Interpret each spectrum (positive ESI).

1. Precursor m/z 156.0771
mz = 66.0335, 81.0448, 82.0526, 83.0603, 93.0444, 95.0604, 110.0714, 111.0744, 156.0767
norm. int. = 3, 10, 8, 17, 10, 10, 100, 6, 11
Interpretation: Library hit: histidine; C6H9N3O2; [M+H]+; NC(Cc1cnc[nH]1)C(=O)O. Regioisomers cannot be ruled out by MS2. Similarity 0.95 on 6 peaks. Elutes at 70 s.
Assigned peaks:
81.0448 C4H5N2+
83.0603 C4H7N2+
93.0444 C5H5N2+
95.0604 C5H7N2+
110.0714 C5H8N3+ histidine immonium
156.0767 C6H10N3O2+ precursor

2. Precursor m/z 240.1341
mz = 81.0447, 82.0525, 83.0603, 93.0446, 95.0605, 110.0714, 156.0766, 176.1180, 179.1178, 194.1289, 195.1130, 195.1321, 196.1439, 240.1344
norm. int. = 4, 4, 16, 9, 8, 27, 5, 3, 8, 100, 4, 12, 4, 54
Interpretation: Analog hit: a known compound | O=C(O)C(Cc1cnc[nH]1)NC1CCCC1 | [M+H]+ | delta +15.9949 | +O. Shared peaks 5, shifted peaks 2. Likely C11H17N3O3, observed as [M+H]+. Reads as an extra oxygen (hydroxylated or oxidized form). The formula is firmer than the structure. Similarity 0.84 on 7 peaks. Elutes at 82 s.
Assigned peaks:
83.0603 C4H7N2+
95.0605 C5H7N2+
110.0714 C5H8N3+
156.0766 C6H10N3O2+
194.1289 C10H16N3O+
196.1439 C10H18N3O+
240.1344 C11H18N3O3+ precursor

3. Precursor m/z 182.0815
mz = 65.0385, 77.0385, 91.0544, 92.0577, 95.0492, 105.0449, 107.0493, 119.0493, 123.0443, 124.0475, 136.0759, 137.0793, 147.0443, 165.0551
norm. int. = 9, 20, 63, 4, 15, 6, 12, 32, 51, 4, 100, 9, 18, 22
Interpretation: Tyrosine, C9H11NO3, [M+H]+, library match (level 2). SMILES NC(Cc1ccc(O)cc1)C(=O)O. Elutes at 87 s.
Assigned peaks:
65.0385 C5H5+
77.0385 C6H5+ phenyl
91.0544 C7H7+ benzyl/tropylium
95.0492 C6H7O+
107.0493 C7H7O+ hydroxybenzyl
119.0493 C8H7O+
123.0443 C7H7O2+
136.0759 C8H10NO+ tyrosine immonium
147.0443 C9H7O2+
165.0551 C9H9O3+

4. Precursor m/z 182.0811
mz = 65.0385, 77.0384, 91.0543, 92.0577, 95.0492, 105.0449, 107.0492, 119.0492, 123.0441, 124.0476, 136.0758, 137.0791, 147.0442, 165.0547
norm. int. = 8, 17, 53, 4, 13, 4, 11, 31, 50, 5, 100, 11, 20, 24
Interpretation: Neutral formula C9H11NO3 ([M+H]+); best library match Tyrosine, SMILES NC(Cc1ccc(O)cc1)C(=O)O. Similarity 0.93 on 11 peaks. Elutes at 83 s.
Assigned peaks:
65.0385 C5H5+
77.0384 C6H5+
91.0543 C7H7+
95.0492 C6H7O+
107.0492 C7H7O+
119.0492 C8H7O+
123.0441 C7H7O2+
136.0758 C8H10NO+
147.0442 C9H7O2+
165.0547 C9H9O3+

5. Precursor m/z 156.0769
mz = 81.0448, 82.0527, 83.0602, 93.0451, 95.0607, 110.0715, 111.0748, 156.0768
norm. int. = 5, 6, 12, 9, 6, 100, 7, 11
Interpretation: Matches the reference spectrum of histidine. Formula C6H9N3O2, ion [M+H]+, structure NC(Cc1cnc[nH]1)C(=O)O. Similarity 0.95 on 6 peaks. Elutes at 71 s.
Assigned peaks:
81.0448 C4H5N2+
83.0602 C4H7N2+
93.0451 C5H5N2+
95.0607 C5H7N2+
110.0715 C5H8N3+ histidine immonium
156.0768 C6H10N3O2+ precursor

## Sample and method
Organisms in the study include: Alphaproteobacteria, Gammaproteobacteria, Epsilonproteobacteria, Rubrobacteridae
MS platform: maXis
Sample metadata: material: bacterial cells; method: C18 reversed phase, positive ESI, maXis QToF; extract: acetone extract of biomass
Study: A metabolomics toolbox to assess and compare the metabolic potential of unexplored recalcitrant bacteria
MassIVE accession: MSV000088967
